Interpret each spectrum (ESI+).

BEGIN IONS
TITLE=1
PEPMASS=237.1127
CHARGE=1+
57.0344 7 C3H5O+ (loss of C10H12O3)
91.0550 7 C7H7+ (loss of C6H10O4)
93.0707 10 C7H9+ (loss of C6H8O4)
103.0550 26 C8H7+ (loss of C5H10O4)
105.0706 8 C8H9+ (loss of C5H8O4)
121.0654 9 C8H9O+ (loss of C5H8O3)
130.0421 6
131.0498 100 C9H7O+ (loss of C4H10O3)
132.0532 14
133.0653 7 C9H9O+ (loss of C4H8O3)
135.0810 7 C9H11O+ (loss of C4H6O3)
137.0601 6 C8H9O2+ (loss of C5H8O2)
148.0524 91 C9H8O2+•
149.0556 11
161.0602 15 C10H9O2+ (loss of C3H8O2)
162.0677 9
163.0759 58 C10H11O2+ (loss of C3H6O2)
164.0800 9
178.0865 17
192.0659 9
192.1026 6
220.0975 16
END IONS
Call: Ion formula C13H17O4+; adduct and structure open. Retention 6.6 min.

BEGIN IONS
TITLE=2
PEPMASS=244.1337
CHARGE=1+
107.0498 100 C7H7O+ (loss of C8H11NO)
108.0532 10
121.0654 53 C8H9O+ (loss of C7H9NO)
122.0688 6
138.0918 23 C8H12NO+ (loss of C7H6O)
139.0954 3
END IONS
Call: C15H18NO2+; most likely C15H17NO2 as [M+H]+. No structure assigned. Retention 6.6 min.
Possible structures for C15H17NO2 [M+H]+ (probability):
22% 4-[2-[(4-hydroxyphenyl)methylamino]ethyl]phenol, Oc1ccc(CCNCc2ccc(O)cc2)cc1
78% something else

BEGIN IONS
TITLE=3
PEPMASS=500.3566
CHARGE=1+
60.0566 5
69.0707 2
70.0660 13 C4H8N+
72.0816 24 C4H10N+
86.0972 86 C5H12N+
87.1004 4
107.0498 3 C7H7O+
112.0875 4 C5H10N3+
115.0871 5 C5H11N2O+
116.0712 8 C5H10NO2+
130.0979 3
156.1136 11 C7H14N3O+
158.0929 9 C6H12N3O2+
175.1195 23 C6H15N4O2+
185.1654 25 C10H21N2O+
186.1691 2
213.1603 11 C11H21N2O2+
271.1772 11 C12H23N4O3+
288.2041 2
500.3570 100 C23H46N7O5+ precursor
END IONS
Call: Ion formula C23H46N7O5+; adduct and structure open. Retention 6.6 min.

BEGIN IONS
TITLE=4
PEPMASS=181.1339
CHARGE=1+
69.0708 7 C5H9+ (loss of C5H8N2O)
80.0503 27 C5H6N+ (loss of C5H11NO)
84.0816 10 C5H10N+ (loss of C5H7NO)
86.0972 32 C5H12N+ (loss of C5H5NO)
91.0550 10 C7H7+ (loss of C3H10N2O)
93.0706 5 C7H9+ (loss of C3H8N2O)
107.0498 4 C7H7O+ (loss of C3H10N2)
108.0450 11 C6H6NO+ (loss of C4H11N)
119.0496 7
121.0653 7 C8H9O+ (loss of C2H8N2)
122.0605 5 C7H8NO+ (loss of C3H9N)
136.0766 8 C8H10NO+ (loss of C2H7N)
136.1125 100 C9H14N+ (loss of CH3NO)
137.0602 28
137.1160 15
151.0756 5
153.1391 19 C9H17N2+ (loss of CO)
163.0595 5
163.0873 4
164.0714 9
164.1074 7 C10H14NO+ (loss of NH3)
181.1341 24 C10H17N2O+ precursor
END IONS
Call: Ion formula C10H17N2O+; adduct and structure open. Retention 6.6 min.

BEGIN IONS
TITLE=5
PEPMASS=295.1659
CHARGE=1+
72.0816 100 C4H10N+
73.0656 19 C4H9O+
73.0850 4
88.0764 3
89.1081 18 C4H13N2+
91.0550 31 C7H7+
98.0607 4 C5H8NO+ (loss of C10H15NO3)
117.0705 11 C9H9+ (loss of C6H14N2O4)
119.0496 5 C8H7O+ (loss of C7H16N2O3)
136.0762 39 C8H10NO+ (loss of C7H13NO3)
145.0653 6 C10H9O+ (loss of C5H14N2O3)
161.0602 7 C10H9O2+ (loss of C5H14N2O2)
171.0445 4
179.0714 5 C10H11O3+ (loss of C5H12N2O)
184.0200 4
200.0712 5 C12H10NO2+ (loss of C3H13NO2)
232.1340 6 C14H18NO2+ (loss of CH5NO2)
242.1183 6 C15H16NO2+ (loss of 2 H2O + NH3)
260.1283 8
277.1555 11 C15H21N2O3+ (loss of H2O)
278.1381 16
295.1669 93 C15H23N2O4+ precursor
END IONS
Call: C15H23N2O4+; most likely C15H22N2O4 as [M+H]+. No structure assigned. Retention 6.6 min.

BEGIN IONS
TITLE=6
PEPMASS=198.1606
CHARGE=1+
69.0707 7 C5H9+ (loss of C5H11N3O)
70.0660 83 C4H8N+ (loss of C6H12N2O)
72.0453 7 C3H6NO+ (loss of C7H14N2)
74.0973 100 C4H12N+ (loss of C6H8N2O)
83.0864 8 C6H11+ (loss of C4H9N3O)
91.0550 7 C7H7+ (loss of C3H13N3O)
93.0706 12 C7H9+ (loss of C3H11N3O)
98.0608 26 C5H8NO+ (loss of C5H12N2)
100.0765 34 C5H10NO+ (loss of C5H10N2)
121.0654 11
121.0766 14 C7H9N2+ (loss of C3H11NO)
126.0554 5
135.0810 5
135.0921 13 C8H11N2+ (loss of C2H9NO)
162.0555 28
163.0597 6
163.0872 23
166.0626 5
180.0661 22
181.0864 34
181.0987 11
198.1610 5 C10H20N3O+ precursor
END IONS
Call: Ion formula C10H20N3O+; adduct and structure open. Another ion of the same compound would help confirm this. Retention 6.6 min.

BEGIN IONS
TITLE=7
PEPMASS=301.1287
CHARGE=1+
73.0294 8 C3H5O2+
85.0289 7 C4H5O2+
86.0606 6
90.0560 9
93.0705 7 C7H9+
107.0498 61 C7H7O+ (loss of C7H14O6)
109.0767 19
121.0654 100 C8H9O+ (loss of C6H12O6)
140.0468 8
155.0709 15 C8H11O3+ (loss of C6H10O4)
170.0933 6
173.0714 6
181.0502 17 C9H9O4+ (loss of C5H12O3)
196.0975 24
209.0813 6 C11H13O4+ (loss of C3H8O3)
227.0917 15 C11H15O5+ (loss of C3H6O2)
243.1139 13
256.1096 12
283.1148 6
284.1014 10
284.1783 6
301.1281 39 C14H21O7+ precursor
END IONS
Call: C14H21O7+; most likely C14H20O7 as [M+H]+. No structure assigned. Retention 6.6 min.

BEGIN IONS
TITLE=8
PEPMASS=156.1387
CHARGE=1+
55.0188 6 C3H3O+ (loss of C6H15N)
55.0552 7 C4H7+ (loss of C5H11NO)
67.0552 10 C5H7+ (loss of C4H11NO)
69.0708 25 C5H9+ (loss of C4H9NO)
79.0551 11 C6H7+ (loss of C3H11NO)
81.0707 5 C6H9+ (loss of C3H9NO)
83.0501 6 C5H7O+ (loss of C4H11N)
86.0974 8 C5H12N+ (loss of C4H6O)
93.0707 27 C7H9+ (loss of C2H9NO)
95.0863 20 C7H11+ (loss of C2H7NO)
97.0655 12 C6H9O+ (loss of C3H9N)
110.0606 7
110.0719 10
111.0448 5
111.0813 7 C7H11O+ (loss of C2H7N)
112.0767 6 C6H10NO+ (loss of C3H8)
121.1017 6 C9H13+ (loss of H2O + NH3)
130.0657 6
138.0550 5
138.1281 7 C9H16N+ (loss of H2O)
139.0871 15
156.1389 100 C9H18NO+ precursor
END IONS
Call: Ion formula C9H18NO+; adduct and structure open. Retention 6.7 min.
Possible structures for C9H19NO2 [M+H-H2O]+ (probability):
15% 9-aminononanoic acid, NCCCCCCCCC(=O)O
85% something else

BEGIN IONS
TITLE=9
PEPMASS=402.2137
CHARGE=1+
58.0661 5 C3H8N+
81.0707 20 C6H9+
84.0816 15 C5H10N+
95.0863 3
99.0449 8 C5H7O2+
101.0239 6 C4H5O3+
102.0921 13 C5H12NO+
107.0498 4
110.0719 23
120.0814 5 C8H10N+
121.0849 3
123.1174 35 C9H15+
124.1206 5
145.0500 49 C6H9O4+
146.0532 4
162.0765 5 C6H12NO4+
166.0609 4
202.1080 96 C9H16NO4+
203.1115 13
228.1235 3
237.1354 7 C10H21O6+ (loss of C9H11NO2)
402.2140 100 C19H32NO8+ precursor
END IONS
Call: C19H32NO8+; most likely C19H31NO8 as [M+H]+. No structure assigned. Retention 6.7 min.
Possible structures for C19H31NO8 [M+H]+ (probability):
22% CC1(C)CC(OC(=O)CCC(=O)O)CC(C)(C)N1CCOC(=O)CCC(=O)O (in silico)
78% something else

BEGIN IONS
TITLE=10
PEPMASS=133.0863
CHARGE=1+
55.0552 13 C4H7+ (loss of C2H6O3)
59.0501 6 C3H7O+ (loss of C3H6O2)
70.0660 2
73.0657 100 C4H9O+ (loss of C2H4O2)
74.0690 9
79.0551 2
88.0765 4
91.0550 7
105.0706 26
106.0658 3
106.0740 4
116.0711 3
END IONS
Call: C6H13O3+; most likely C6H12O3 as [M+H]+. No structure assigned. Retention 6.7 min.

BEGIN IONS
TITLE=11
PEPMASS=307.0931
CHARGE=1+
71.0863 6
130.0657 72 C9H8N+ (loss of C5H7NO6)
131.0691 13
132.0448 19 C8H6NO+ (loss of C6H9NO5)
146.0607 9 C9H8NO+ (loss of C5H7NO5)
149.0241 7 C8H5O3+ (loss of C6H10N2O3)
157.0765 87 C10H9N2+ (loss of C4H6O6)
158.0606 100 C10H8NO+ (loss of C4H7NO5)
159.0641 15
175.0872 61 C10H11N2O+ (loss of C4H4O5)
176.0901 9
201.0664 8 C11H9N2O2+ (loss of C3H6O4)
203.0823 9 C11H11N2O2+ (loss of C3H4O4)
243.0774 10 C13H11N2O3+ (loss of CH2O2 + H2O)
245.0927 5 C13H13N2O3+ (loss of CH2O3)
261.0878 63 C13H13N2O4+ (loss of CH2O2)
262.0903 11
272.1041 11
289.0828 28 C14H13N2O5+ (loss of H2O)
290.0852 6
290.1137 20
307.0928 23 C14H15N2O6+ precursor
END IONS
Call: C14H15N2O6+; most likely C14H14N2O6 as [M+H]+. No structure assigned. Retention 6.7 min.

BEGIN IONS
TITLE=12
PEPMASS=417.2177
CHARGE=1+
56.0504 2
61.0116 3
70.0660 63 C4H8N+
86.0972 7 C5H12N+
104.0536 10 C4H10NS+
107.0498 2
128.0712 4
172.1160 10 C9H18NS+
173.0927 100 C7H13N2O3+
174.0965 7
217.1376 9 C10H21N2OS+
245.1327 3
359.1325 9
360.1367 2
417.2219 3 C18H33N4O5S+ precursor
END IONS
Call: C18H33N4O5S+; most likely C18H32N4O5S as [M+H]+. No structure assigned. Retention 6.7 min.
Possible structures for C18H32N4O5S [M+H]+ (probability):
9% CSCCC(N)C(=O)NC(CC(C)C)C(=O)N1CCCC1C(=O)NCC(=O)O (in silico)
5% CCC(C)C(NC(=O)C(N)CCSC)C(=O)N1CCCC1C(=O)NCC(=O)O (in silico)
86% something else

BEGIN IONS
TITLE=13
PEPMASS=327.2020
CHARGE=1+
87.0449 2
89.0605 100 C4H9O2+
90.0638 4
98.9850 3
107.0713 3
133.0865 54 C6H13O3+ (loss of C8H18O5)
134.0900 4
177.1128 15 C8H17O4+ (loss of C6H14O4)
221.1391 2
239.1500 3
283.1752 3
327.2028 41 C14H31O8+ precursor
END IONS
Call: Ion formula C14H31O8+; adduct and structure open. Class: Organooxygen compounds. Retention 6.7 min.

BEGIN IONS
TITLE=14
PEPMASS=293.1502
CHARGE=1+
149.0240 2
165.0667 3
187.1236 5 C12H15N2+ (loss of C3H6O4)
188.1311 8
201.1386 2
215.1184 21 C13H15N2O+ (loss of C2H6O3)
216.1263 36 C13H16N2O+•
217.1299 7
247.1439 3
275.1399 100 C15H19N2O3+ (loss of H2O)
276.1435 26
293.1505 88 C15H21N2O4+ precursor
END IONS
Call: C15H21N2O4+; most likely C15H20N2O4 as [M+H]+. No structure assigned. Retention 6.7 min.

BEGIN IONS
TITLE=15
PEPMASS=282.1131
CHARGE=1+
89.0605 11
100.0767 2
114.9619 6
123.0447 23 C7H7O2+ (loss of C10H9NO)
124.0482 2
130.0657 7 C9H8N+ (loss of C8H8O3)
133.0860 4
158.0606 11 C10H8NO+ (loss of C7H8O2)
159.0684 100 C10H9NO+•
160.0736 15
217.1342 3
282.1129 58 C17H16NO3+ precursor
END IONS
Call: Ion formula C17H16NO3+; adduct and structure open. Retention 6.7 min.

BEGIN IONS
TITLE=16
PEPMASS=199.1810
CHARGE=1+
69.0708 8 C5H9+ (loss of C6H14N2O)
72.0453 9 C3H6NO+ (loss of C8H17N)
74.0973 100 C4H12N+ (loss of C7H11NO)
75.1006 6
81.0707 7 C6H9+ (loss of C5H14N2O)
83.0865 7 C6H11+ (loss of C5H12N2O)
85.0657 4 C5H9O+ (loss of C6H14N2)
93.0706 9 C7H9+ (loss of C4H14N2O)
100.0765 35 C5H10NO+ (loss of C6H13N)
107.0862 5 C8H11+ (loss of C3H12N2O)
109.0764 4 C6H9N2+ (loss of C5H14O)
110.0609 4
121.0765 9
121.1019 6 C9H13+ (loss of C2H10N2O)
135.0921 10
146.9620 5
154.0869 5
163.0873 17
181.0988 12
182.0818 7
182.1163 5
199.1814 34 C11H23N2O+ precursor
END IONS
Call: C11H23N2O+; most likely C11H22N2O as [M+H]+. No structure assigned. Retention 6.7 min.
Possible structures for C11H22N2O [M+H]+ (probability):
16% 3-cyclohexyl-1,1-diethylurea, CCN(CC)C(=O)NC1CCCCC1
5% 3-(cyclopentylmethyl)-1,1-diethylurea, CCN(CC)C(=O)NCC1CCCC1
79% something else

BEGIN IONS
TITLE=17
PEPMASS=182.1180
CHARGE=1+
95.0864 2
122.0606 100 C7H8NO+ (loss of C3H8O)
123.0640 10
123.0809 4
136.0762 6 C8H10NO+ (loss of C2H6O)
137.0608 2
137.0963 2
164.0707 2
164.1075 44 C10H14NO+ (loss of H2O)
165.1118 8
182.1181 20 C10H16NO2+ precursor
END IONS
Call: C10H16NO2+; most likely C10H15NO2 as [M+H]+. No structure assigned. Retention 6.8 min.

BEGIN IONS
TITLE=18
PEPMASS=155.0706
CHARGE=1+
53.0395 6 C4H5+ (loss of C4H6O3)
67.0551 23 C5H7+ (loss of C3H4O3)
71.0500 12 C4H7O+ (loss of C4H4O2)
73.0769 7
81.0708 7 C6H9+ (loss of C2H2O3)
95.0499 93 C6H7O+ (loss of C2H4O2)
95.0863 16
96.0532 10
105.0341 10 C7H5O+ (loss of CH6O2)
109.0655 14 C7H9O+ (loss of CH2O2)
109.1019 16
110.0609 14
110.0721 15
113.0603 14 C6H9O2+ (loss of C2H2O)
123.0446 100 C7H7O2+ (loss of CH4O)
124.0480 13
137.0712 10
137.0968 10
138.0555 13
138.0915 9
140.0472 21 C7H8O3+•
155.0705 19 C8H11O3+ precursor
END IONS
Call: C8H11O3+; most likely C8H10O3 as [M+H]+. No structure assigned. Retention 6.8 min.

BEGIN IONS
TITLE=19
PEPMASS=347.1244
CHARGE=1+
70.0660 8 C4H8N+
107.0498 14 C7H7O+
108.0531 8
127.0393 6 C6H7O3+
131.0861 24 C10H11+
132.0893 33
149.0966 5 C10H13O+ (loss of C7H6N2O5)
193.0766 8 C13H9N2+ (loss of C4H10O6)
195.0925 8 C13H11N2+ (loss of C4H8O6)
211.0873 30 C13H11N2O+ (loss of C4H8O5)
212.0908 6
239.0825 17 C14H11N2O2+ (loss of C3H8O4)
247.0883 6 C16H11N2O+ (loss of CH8O5)
265.0981 5 C16H13N2O2+ (loss of CH6O4)
283.1088 8 C16H15N2O3+ (loss of CH2O2 + H2O)
285.0886 6 C15H13N2O4+ (loss of C2H6O2)
293.0936 12 C17H13N2O3+ (loss of 3 H2O)
301.1185 14
311.1034 13 C17H15N2O4+ (loss of 2 H2O)
329.1142 62 C17H17N2O5+ (loss of H2O)
330.1174 13
347.1251 100 C17H19N2O6+ precursor
END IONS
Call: C17H19N2O6+; most likely C17H18N2O6 as [M+H]+. No structure assigned. Retention 6.8 min.

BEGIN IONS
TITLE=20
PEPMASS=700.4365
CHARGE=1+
70.0658 3
72.0817 25 C4H10N+
84.0816 73 C5H10N+
85.0849 3
86.0972 23 C5H12N+
87.0560 3
114.8935 2
129.1028 100 C6H13N2O+
130.1062 3
133.0612 4
136.0762 2
141.1026 2
143.1186 17 C7H15N2O+
171.1131 5 C8H15N2O2+
183.1495 8 C10H19N2O+
210.1615 4 C11H20N3O+
256.1675 2
370.2849 3
380.2652 3
398.2769 7 C18H40NO8+
568.3833 2
700.4365 87 C31H58N9O9+ precursor
END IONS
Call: C31H58N9O9+; most likely C31H57N9O9 as [M+H]+. No structure assigned. Retention 6.8 min.

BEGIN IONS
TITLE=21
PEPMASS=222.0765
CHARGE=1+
58.0661 17 C3H8N+ (loss of C8H4O4)
81.0342 11 C5H5O+ (loss of C6H7NO3)
85.0291 16 C4H5O2+ (loss of C7H7NO2)
91.0549 25 C7H7+ (loss of C4H5NO4)
108.0452 19 C6H6NO+ (loss of C5H6O3)
119.0498 27 C8H7O+ (loss of C3H5NO3)
121.0654 18 C8H9O+ (loss of C3H3NO3)
130.0659 11 C9H8N+ (loss of C2H4O4)
134.0968 12 C9H12N+ (loss of C2O4)
135.0446 12 C8H7O2+ (loss of C3H5NO2)
149.0237 16 C8H5O3+ (loss of C3H7NO)
151.0757 24 C9H11O2+ (loss of C2HNO2)
163.1234 27
176.0714 29 C10H10NO2+ (loss of CH2O2)
176.1066 15
178.1227 19
194.0820 48 C10H12NO3+ (loss of CO)
194.1180 20
204.0663 34 C11H10NO3+ (loss of H2O)
204.1027 14
205.1004 18
222.0769 100 C11H12NO4+ precursor
END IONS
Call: Ion formula C11H12NO4+; adduct and structure open. Retention 6.8 min.

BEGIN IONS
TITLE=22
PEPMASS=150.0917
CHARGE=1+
65.0394 6 C5H5+ (loss of C4H7NO)
67.0551 5 C5H7+ (loss of C4H5NO)
79.0550 8 C6H7+ (loss of C3H5NO)
80.0628 9
81.0707 7 C6H9+ (loss of C3H3NO)
91.0550 30 C7H7+ (loss of C2H5NO)
93.0706 9 C7H9+ (loss of C2H3NO)
95.0499 7 C6H7O+ (loss of C3H5N)
95.0862 6 C7H11+ (loss of C2HNO)
105.0340 5 C7H5O+ (loss of C2H7N)
105.0706 10 C8H9+ (loss of CH3NO)
106.0420 6
107.0498 72 C7H7O+ (loss of C2H5N)
108.0576 39 C7H8O+•
109.0483 4
109.0653 7 C7H9O+ (loss of C2H3N)
119.0496 4 C8H7O+ (loss of CH5N)
123.0811 12 C8H11O+ (loss of HCN)
127.0593 4
135.0444 19
136.0523 16
150.0917 100 C9H12NO+ precursor
END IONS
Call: Ion formula C9H12NO+; adduct and structure open. Retention 6.8 min.

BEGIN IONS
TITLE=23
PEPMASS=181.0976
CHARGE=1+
72.0816 3 C4H10N+ (loss of C5H3NO2)
86.0609 3 C4H8NO+ (loss of C5H5NO)
93.0706 3 C7H9+ (loss of C2H4N2O2)
119.0499 2 C8H7O+ (loss of CH6N2O)
121.0658 3 C8H9O+ (loss of CH4N2O)
121.0764 2 C7H9N2+ (loss of C2H4O2)
121.1016 3
122.0606 16 C7H8NO+ (loss of C2H5NO)
122.0845 6 C7H10N2+•
135.0920 42 C8H11N2+ (loss of CH2O2)
136.0762 19 C8H10NO+ (loss of CH3NO)
136.0989 8
137.0602 5 C8H9O2+ (loss of CH4N2)
137.1077 2 C8H13N2+ (loss of CO2)
139.0870 2 C7H11N2O+ (loss of C2H2O)
140.0346 13
163.0870 32 C9H11N2O+ (loss of H2O)
163.1233 3
164.0711 13 C9H10NO2+ (loss of NH3)
164.0906 5
164.1075 8
181.0978 100 C9H13N2O2+ precursor
END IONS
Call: Ion formula C9H13N2O2+; adduct and structure open. Retention 6.8 min.

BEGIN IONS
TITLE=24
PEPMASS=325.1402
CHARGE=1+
70.0660 14 C4H8N+
72.0815 8 C4H10N+
74.0610 30 C3H8NO+
84.0816 72 C5H10N+
85.0291 29 C4H5O2+
91.0551 18 C7H7+
102.0921 50 C5H12NO+
105.0705 13 C8H9+
107.0499 51 C7H7O+
110.0720 8
113.0714 8 C5H9N2O+
120.0661 12 C4H10NO3+
130.0868 100 C6H12NO2+ (loss of C9H9NO4)
145.0495 8 C6H9O4+ (loss of C9H12N2O2)
145.0649 8 C10H9O+ (loss of C5H12N2O5)
147.0921 22 C9H11N2+ (loss of C6H10O6)
163.0609 12 C6H11O5+ (loss of C9H10N2O)
191.0823 34 C10H11N2O2+ (loss of C5H10O4)
219.1343 24
281.1495 9
308.1500 12
325.1427 49 C15H21N2O6+ precursor
END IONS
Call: C15H21N2O6+; most likely C15H20N2O6 as [M+H]+. No structure assigned. Retention 6.8 min.

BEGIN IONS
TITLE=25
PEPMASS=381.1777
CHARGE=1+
60.0566 17
70.0660 46 C4H8N+
71.0499 6 C4H7O+
72.0815 5 C4H10N+
84.0814 5 C5H10N+
91.0548 4 C7H7+
112.0875 14 C5H10N3+
115.0871 10 C5H11N2O+
116.0712 29 C5H10NO2+
117.0702 5 C9H9+
130.0977 11 C5H12N3O+
136.0760 5 C8H10NO+
145.0648 4 C10H9O+
158.0810 3
158.0929 21 C6H12N3O2+
161.0600 6 C10H9O2+
175.1196 92 C6H15N4O2+
175.1446 5 C8H19N2O2+
176.1235 8
201.0992 9 C7H13N4O3+ (loss of C10H12O3)
335.1714 8
381.1772 100 C17H25N4O6+ precursor
END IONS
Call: C17H25N4O6+; most likely C17H24N4O6 as [M+H]+. No structure assigned. Retention 6.9 min.
Possible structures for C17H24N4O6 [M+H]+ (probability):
14% N=C(N)NCCCC(NC(=O)CC(O)(Cc1ccccc1)C(=O)O)C(=O)O (in silico)
86% something else

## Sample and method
Organism: Cyrtopodium glutiniferum
Acquired on: Q Exactive Plus
Preparation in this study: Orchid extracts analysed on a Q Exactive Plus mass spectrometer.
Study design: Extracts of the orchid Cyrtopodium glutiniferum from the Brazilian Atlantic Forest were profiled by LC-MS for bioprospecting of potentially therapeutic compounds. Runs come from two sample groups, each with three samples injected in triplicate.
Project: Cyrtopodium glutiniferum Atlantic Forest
